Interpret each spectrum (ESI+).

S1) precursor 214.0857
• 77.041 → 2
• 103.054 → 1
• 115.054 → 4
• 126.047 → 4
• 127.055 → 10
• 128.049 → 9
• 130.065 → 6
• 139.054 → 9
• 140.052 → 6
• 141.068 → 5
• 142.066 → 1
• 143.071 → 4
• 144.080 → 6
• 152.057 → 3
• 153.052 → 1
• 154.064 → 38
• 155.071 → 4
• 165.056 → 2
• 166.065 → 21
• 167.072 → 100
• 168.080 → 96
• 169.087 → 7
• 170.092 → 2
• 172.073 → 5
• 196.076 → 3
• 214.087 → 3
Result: C13H12NO2+; most likely C13H11NO2 as [M+H]+. No structure assigned. RT 5.5 min.

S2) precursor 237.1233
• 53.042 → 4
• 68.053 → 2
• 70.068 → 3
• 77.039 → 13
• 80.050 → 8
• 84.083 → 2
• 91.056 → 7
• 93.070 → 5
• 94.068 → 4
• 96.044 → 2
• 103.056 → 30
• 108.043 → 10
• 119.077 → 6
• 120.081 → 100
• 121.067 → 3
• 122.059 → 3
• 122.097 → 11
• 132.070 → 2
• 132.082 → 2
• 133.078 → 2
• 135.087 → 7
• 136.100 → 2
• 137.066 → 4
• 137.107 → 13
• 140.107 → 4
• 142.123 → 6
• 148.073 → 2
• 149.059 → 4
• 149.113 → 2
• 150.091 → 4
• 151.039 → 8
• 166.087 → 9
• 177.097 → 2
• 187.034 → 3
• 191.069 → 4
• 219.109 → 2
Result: C12H17N2O3+; most likely C12H16N2O3 as [M+H]+. No structure assigned. RT 4.7 min.

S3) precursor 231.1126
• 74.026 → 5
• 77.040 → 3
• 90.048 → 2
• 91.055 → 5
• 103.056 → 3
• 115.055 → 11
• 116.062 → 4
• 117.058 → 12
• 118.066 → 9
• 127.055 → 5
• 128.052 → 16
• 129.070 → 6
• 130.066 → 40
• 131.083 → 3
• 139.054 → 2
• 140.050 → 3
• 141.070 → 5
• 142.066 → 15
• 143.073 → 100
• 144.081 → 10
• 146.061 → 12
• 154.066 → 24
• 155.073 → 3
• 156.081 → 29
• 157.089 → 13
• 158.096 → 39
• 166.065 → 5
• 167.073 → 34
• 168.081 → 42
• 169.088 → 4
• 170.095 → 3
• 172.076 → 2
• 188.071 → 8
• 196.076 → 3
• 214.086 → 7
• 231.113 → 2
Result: Level 2: Tetrahydroharman-3-carboxylic acid | C13H14N2O2 | [M+H]+ | c12ccccc1[nH]c1c2CC(C(=O)O)NC1C. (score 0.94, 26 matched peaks). RT 5.5 min.

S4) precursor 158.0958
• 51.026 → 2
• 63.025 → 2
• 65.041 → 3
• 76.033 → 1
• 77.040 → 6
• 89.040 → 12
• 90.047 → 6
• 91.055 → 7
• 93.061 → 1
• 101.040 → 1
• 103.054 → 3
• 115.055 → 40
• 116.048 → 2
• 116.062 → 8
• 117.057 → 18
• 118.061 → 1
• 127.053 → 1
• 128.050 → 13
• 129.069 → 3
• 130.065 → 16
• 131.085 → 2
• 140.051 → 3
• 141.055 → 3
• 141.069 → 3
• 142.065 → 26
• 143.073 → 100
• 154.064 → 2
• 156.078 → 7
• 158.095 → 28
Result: Ion formula C11H12N+; adduct and structure open. Possibly formed in the source. RT 5.5 min.

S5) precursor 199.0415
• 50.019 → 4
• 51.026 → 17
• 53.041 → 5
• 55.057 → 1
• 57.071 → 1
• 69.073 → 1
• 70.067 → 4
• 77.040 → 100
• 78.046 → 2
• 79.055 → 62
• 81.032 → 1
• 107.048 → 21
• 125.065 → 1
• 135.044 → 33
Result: C9H11O3S+; most likely C9H10O3S as [M+H]+. No structure assigned. RT 5.0 min.
Chance of each structure for C9H10O3S [M+H]+: 2-(methylsulfinylmethyl)benzoic acid, CS(=O)Cc1ccccc1C(=O)O 21%; not listed 79%

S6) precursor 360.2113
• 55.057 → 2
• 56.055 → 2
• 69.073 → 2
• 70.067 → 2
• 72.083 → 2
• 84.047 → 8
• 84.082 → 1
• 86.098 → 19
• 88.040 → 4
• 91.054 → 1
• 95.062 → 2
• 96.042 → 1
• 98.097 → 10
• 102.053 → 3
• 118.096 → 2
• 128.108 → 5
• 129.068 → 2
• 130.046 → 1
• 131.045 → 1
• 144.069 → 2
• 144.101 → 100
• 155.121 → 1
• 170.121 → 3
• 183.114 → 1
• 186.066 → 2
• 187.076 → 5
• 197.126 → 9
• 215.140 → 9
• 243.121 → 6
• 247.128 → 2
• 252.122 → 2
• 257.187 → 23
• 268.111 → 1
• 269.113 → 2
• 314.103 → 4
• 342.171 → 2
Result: C16H30N3O6+; most likely C16H29N3O6 as [M+H]+. No structure assigned. RT 4.7 min.

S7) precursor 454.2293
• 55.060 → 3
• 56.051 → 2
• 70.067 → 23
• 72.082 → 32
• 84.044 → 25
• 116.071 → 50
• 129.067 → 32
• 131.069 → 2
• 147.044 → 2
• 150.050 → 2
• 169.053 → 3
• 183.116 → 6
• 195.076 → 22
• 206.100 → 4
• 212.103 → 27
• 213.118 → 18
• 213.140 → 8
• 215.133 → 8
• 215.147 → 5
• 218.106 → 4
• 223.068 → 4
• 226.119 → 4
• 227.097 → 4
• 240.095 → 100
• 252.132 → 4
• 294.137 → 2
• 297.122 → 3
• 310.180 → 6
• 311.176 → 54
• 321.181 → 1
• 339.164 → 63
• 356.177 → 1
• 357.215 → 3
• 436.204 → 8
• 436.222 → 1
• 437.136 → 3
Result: C20H32N5O7+; most likely C20H31N5O7 as [M+H]+. No structure assigned. Likely class: Polypeptides. RT 5.1 min.
Chance of each structure for C20H31N5O7 [M+H]+: CC(C)C(NC(=O)C(CCC(N)=O)NC(=O)C1CCC(=O)N1)C(=O)N1CCCC1C(=O)O (in silico) 17%; not listed 83%

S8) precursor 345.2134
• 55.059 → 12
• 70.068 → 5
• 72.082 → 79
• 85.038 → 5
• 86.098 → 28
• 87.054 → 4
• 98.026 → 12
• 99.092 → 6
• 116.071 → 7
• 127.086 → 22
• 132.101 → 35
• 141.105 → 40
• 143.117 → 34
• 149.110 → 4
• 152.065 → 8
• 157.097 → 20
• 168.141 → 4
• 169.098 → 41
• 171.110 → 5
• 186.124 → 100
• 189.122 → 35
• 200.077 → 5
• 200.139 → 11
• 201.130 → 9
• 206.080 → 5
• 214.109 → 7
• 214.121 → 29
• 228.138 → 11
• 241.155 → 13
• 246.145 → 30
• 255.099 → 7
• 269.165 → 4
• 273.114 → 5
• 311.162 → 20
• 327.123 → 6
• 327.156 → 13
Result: Main product ions: 186.124 C8H16N3O2+, 72.082 C4H10N+. C15H29N4O5+; most likely C15H28N4O5 as [M+H]+. No structure assigned. RT 4.9 min.
Chance of each structure for C15H28N4O5 [M+H]+: Asn-Val-Ile, CCC(C)C(NC(=O)C(NC(=O)C(N)CC(N)=O)C(C)C)C(=O)O 11%; Asn-Val-Leu, CC(C)CC(NC(=O)C(NC(=O)C(N)CC(N)=O)C(C)C)C(=O)O 5%; not listed 84%

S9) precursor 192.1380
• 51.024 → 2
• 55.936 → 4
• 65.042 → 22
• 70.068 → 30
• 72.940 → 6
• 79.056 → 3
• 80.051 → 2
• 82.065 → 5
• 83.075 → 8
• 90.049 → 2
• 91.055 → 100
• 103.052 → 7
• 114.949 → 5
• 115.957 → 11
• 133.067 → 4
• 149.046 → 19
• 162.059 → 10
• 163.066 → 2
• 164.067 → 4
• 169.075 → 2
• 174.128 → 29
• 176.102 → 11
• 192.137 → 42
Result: Fragment formulas: 174.128 C12H16N+, 91.055 C7H7+, 82.065 C5H8N+. C12H18NO+; most likely C12H17NO as [M+H]+. No structure assigned. RT 5.3 min.

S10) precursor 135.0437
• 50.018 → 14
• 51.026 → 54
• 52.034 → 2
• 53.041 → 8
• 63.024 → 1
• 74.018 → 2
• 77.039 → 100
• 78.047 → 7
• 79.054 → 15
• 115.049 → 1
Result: Ion formula C8H7O2+; adduct and structure open. RT 5.0 min.

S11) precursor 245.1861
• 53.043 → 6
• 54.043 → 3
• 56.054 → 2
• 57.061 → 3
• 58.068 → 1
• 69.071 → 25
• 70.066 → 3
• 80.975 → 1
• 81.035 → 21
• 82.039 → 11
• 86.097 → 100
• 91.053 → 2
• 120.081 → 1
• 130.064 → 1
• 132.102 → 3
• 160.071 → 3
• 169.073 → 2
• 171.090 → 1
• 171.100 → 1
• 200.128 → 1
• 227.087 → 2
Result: Fragments: 86.097 C5H12N+, 81.035 C5H5O+. C12H25N2O3+; most likely C12H24N2O3 as [M+H]+. No structure assigned. RT 4.5 min.

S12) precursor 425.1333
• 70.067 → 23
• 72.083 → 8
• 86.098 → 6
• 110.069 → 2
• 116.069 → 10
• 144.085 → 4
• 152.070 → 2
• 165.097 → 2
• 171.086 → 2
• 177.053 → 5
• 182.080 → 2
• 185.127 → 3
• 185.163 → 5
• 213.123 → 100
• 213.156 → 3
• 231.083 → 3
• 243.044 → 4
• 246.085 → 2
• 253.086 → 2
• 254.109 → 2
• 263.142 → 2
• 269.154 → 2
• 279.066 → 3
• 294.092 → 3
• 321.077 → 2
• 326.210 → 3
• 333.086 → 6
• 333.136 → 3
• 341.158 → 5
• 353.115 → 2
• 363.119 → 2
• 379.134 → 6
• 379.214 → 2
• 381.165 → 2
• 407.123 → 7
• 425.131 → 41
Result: Unknown. RT 4.9 min.

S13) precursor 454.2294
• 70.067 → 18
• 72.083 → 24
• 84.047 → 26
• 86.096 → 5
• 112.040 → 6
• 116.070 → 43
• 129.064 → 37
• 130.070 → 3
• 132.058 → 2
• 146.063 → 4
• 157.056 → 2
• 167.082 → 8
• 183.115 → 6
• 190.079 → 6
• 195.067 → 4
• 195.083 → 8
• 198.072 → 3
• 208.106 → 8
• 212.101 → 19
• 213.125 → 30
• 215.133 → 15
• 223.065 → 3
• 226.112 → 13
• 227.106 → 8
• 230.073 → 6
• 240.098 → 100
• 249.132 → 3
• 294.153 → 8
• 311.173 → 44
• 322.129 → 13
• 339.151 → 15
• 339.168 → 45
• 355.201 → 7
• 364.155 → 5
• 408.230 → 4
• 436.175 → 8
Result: C20H32N5O7+; most likely C20H31N5O7 as [M+H]+. No structure assigned. RT 5.1 min.
Chance of each structure for C20H31N5O7 [M+H]+: CC(C)C(NC(=O)C(CCC(N)=O)NC(=O)C1CCC(=O)N1)C(=O)N1CCCC1C(=O)O (in silico) 17%; not listed 83%

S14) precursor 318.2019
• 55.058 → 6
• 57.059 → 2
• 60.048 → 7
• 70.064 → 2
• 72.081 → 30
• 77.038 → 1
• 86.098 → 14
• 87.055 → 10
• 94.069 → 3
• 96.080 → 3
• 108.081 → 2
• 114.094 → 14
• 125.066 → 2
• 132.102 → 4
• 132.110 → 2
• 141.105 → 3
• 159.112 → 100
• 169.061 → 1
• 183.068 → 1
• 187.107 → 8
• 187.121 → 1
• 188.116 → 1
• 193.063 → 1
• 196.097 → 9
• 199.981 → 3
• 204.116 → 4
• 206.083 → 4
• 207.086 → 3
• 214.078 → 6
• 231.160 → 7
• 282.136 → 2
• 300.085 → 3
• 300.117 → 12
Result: Peaks explained: 159.112 C7H15N2O2+, 72.081 C4H10N+. C14H28N3O5+; most likely C14H27N3O5 as [M+H]+. No structure assigned. Likely class: Carboxylic acids and derivatives. RT 5.2 min.
Chance of each structure for C14H27N3O5 [M+H]+: Ser-Val-Leu, CC(C)CC(NC(=O)C(NC(=O)C(N)CO)C(C)C)C(=O)O 7%; Ser-Val-Ile, CCC(C)C(NC(=O)C(NC(=O)C(N)CO)C(C)C)C(=O)O 7%; not listed 86%

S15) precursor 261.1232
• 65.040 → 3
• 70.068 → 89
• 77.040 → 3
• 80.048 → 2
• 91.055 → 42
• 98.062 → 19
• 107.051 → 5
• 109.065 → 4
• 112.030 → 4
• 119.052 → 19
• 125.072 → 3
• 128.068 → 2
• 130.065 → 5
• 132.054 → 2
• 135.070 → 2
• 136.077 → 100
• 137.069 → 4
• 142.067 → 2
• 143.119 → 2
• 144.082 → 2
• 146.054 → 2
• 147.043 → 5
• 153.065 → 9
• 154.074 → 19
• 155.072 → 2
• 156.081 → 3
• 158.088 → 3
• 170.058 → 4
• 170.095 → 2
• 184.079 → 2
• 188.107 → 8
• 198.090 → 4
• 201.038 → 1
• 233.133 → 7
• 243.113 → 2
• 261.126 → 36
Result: C14H17N2O3+; most likely C14H16N2O3 as [M+H]+. No structure assigned. Likely class: Carboxylic acids and derivatives. RT 5.2 min.
Chance of each structure for C14H16N2O3 [M+H]+: cyclo(tyrosyl-prolyl), O=C1NC(Cc2ccc(O)cc2)C(=O)N2CCCC12 12%; O=C1NC(Cc2cccc(O)c2)C(=O)N2CCCC12 (in silico) 5%; not listed 83%

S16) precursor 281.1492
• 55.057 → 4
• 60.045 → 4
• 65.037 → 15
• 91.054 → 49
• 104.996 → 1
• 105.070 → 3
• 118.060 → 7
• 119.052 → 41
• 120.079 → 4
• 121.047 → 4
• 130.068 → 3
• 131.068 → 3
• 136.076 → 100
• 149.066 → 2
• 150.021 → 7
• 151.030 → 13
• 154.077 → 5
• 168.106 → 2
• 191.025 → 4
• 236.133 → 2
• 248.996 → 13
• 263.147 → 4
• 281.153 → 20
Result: Assigned ions: 136.076 C8H10NO+, 91.054 C7H7+, 60.045 C2H6NO+. Tyrosyl-Valine, CC(C)C(NC(=O)C(N)Cc1ccc(O)cc1)C(=O)O or a close isomer (C14H20N2O4, [M+H]+). RT 5.0 min.
Chance of each structure for C14H20N2O4 [M+H]+: Tyrosyl-Valine, CC(C)C(NC(=O)C(N)Cc1ccc(O)cc1)C(=O)O 47%; not listed 53%

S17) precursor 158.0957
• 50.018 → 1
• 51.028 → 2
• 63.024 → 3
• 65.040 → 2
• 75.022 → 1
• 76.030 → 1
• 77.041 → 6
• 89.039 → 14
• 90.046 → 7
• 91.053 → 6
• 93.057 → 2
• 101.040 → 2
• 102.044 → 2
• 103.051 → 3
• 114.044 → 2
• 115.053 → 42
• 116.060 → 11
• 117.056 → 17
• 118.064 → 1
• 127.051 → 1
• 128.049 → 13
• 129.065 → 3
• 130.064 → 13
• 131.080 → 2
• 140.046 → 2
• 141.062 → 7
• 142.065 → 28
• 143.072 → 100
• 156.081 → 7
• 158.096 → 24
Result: Fragments: 142.065 C10H8N+, 130.064 C9H8N+, 128.049 C9H6N+, 89.039 C7H5+. Ion formula C11H12N+; adduct and structure open. Possibly formed in the source. RT 5.5 min.

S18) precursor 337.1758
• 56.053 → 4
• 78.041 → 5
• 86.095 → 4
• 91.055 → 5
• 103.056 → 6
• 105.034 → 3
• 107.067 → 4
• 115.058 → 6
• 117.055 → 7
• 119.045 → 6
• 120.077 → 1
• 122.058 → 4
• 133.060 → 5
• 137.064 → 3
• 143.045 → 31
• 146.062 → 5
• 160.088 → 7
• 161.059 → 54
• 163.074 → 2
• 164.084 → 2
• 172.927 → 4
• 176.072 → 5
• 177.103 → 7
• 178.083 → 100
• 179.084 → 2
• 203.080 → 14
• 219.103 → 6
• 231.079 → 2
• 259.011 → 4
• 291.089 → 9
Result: Main product ions: 219.103 C13H15O3+, 203.080 C11H11N2O2+, 177.103 C10H13N2O+, 161.059 C10H9O2+, 143.045 C5H7N2O3+, 117.055 C5H9O3+. C17H25N2O5+; most likely C17H24N2O5 as [M+H]+. No structure assigned. RT 4.6 min.
Chance of each structure for C17H24N2O5 [M+H]+: CCC(C)C(NC(=O)C1Cc2cc(O)c(O)cc2C(C)N1)C(=O)O (in silico) 7%; CC(C)CC(NC(=O)C1Cc2cc(O)c(O)cc2C(C)N1)C(=O)O (in silico) 3%; not listed 90%

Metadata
Source given for the study: vinegar
MS platform: Agilent 5977B,  TripleTOF5600
Material: commercial vinegar
Title: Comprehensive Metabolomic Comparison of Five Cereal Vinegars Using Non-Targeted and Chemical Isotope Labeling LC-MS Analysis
